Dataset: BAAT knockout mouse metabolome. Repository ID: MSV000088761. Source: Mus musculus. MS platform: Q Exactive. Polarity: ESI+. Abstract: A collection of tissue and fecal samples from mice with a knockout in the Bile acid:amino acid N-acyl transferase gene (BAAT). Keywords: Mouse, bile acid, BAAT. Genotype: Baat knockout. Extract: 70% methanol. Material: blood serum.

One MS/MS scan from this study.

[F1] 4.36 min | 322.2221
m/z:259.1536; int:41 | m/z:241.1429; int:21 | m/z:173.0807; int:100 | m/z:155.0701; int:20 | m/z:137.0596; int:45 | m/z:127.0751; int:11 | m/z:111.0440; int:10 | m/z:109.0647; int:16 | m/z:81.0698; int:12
Composition C15H32NO6+; not identified further.
Assigned peaks: 81.0698 = C6H9+; 109.0647 = C7H9O+; 111.0440 = C6H7O2+; 127.0751 = C7H11O2+ (C8H21NO4 lost); 137.0596 = C8H9O2+ (C7H23NO4 lost); 155.0701 = C8H11O3+ (C7H21NO3 lost); 173.0807 = C8H13O4+ (C7H19NO2 lost); 241.1429 = C13H21O4+ (C2H11NO2 lost); 259.1536 = C13H23O5+ (C2H9NO lost)
